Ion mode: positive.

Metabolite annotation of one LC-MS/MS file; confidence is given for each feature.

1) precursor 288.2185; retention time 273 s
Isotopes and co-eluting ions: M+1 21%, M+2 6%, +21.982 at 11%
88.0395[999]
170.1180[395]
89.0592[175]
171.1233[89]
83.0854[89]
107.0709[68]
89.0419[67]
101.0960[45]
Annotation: Fragments: 170.1180 C9H16NO2+, 107.0709 C4H11O3+, 101.0960 C6H13O+, 88.0395 C3H6NO2+, 83.0854 C6H11+. Ion formula C15H30NO4+; adduct and structure open. Estimated probability 0.96.

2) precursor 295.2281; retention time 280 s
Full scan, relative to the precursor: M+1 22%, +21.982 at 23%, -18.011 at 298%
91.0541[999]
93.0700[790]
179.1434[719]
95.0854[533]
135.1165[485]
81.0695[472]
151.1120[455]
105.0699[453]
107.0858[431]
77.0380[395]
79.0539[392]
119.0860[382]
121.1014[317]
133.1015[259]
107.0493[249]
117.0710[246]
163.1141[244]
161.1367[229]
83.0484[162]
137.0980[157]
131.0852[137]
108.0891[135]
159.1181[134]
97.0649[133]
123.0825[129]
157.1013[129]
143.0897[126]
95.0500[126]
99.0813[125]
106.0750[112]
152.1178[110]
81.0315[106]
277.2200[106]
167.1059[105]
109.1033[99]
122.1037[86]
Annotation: Fragments: 179.1434 C12H19O+, 135.1165 C10H15+, 95.0854 C7H11+, 93.0700 C7H9+, 91.0541 C7H7+, 81.0695 C6H9+. Ion formula C18H31O3+; adduct and structure open. Estimated probability 1.00.

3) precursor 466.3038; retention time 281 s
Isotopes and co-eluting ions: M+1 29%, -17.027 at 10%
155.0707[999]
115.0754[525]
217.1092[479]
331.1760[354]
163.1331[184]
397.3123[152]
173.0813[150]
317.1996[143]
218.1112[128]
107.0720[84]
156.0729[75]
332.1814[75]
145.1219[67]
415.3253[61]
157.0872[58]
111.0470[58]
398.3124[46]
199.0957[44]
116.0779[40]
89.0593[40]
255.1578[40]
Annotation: Main product ions: 217.1092 C10H17O5+, 173.0813 C8H13O4+, 163.1331 C8H19O3+, 155.0707 C8H11O3+, 145.1219 C8H17O2+, 115.0754 C6H11O2+. Likely formula C22H40O9 ([M+NH4]+, ion C22H44NO9+). Estimated probability 0.96.
Candidates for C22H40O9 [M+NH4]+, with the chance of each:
  CCCCOCCOCCOC(=O)CCCCC(=O)OCCOCCOC(=O)CCC (in silico), p=0.13
  not listed, p=0.87

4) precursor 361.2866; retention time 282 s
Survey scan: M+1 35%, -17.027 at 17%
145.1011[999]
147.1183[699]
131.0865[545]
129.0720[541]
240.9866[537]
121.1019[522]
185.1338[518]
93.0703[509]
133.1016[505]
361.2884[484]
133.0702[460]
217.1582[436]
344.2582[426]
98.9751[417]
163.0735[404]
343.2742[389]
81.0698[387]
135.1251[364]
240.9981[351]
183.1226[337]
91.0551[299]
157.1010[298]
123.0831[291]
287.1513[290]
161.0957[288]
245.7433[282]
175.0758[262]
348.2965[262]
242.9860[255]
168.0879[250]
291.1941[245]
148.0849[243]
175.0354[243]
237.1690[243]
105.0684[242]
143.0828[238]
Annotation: Fragments: 185.1338 C14H17+, 147.1183 C11H15+, 145.1011 C11H13+, 131.0865 C10H11+, 121.1019 C9H13+, 93.0703 C7H9+. Tentative composition C22H37N2O2+. Estimated probability 0.61.

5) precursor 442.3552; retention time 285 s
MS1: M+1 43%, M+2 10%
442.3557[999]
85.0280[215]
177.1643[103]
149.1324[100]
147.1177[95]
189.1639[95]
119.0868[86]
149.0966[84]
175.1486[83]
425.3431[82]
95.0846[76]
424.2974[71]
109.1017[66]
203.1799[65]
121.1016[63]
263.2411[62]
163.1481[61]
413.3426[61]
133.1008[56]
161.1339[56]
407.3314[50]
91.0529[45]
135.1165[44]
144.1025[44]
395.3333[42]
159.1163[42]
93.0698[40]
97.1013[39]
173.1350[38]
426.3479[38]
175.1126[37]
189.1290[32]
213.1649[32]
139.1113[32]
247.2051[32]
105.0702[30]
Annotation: [M+H]+ of CAR 18:1;O, C25H47NO5 (rule-based lipid annotation).
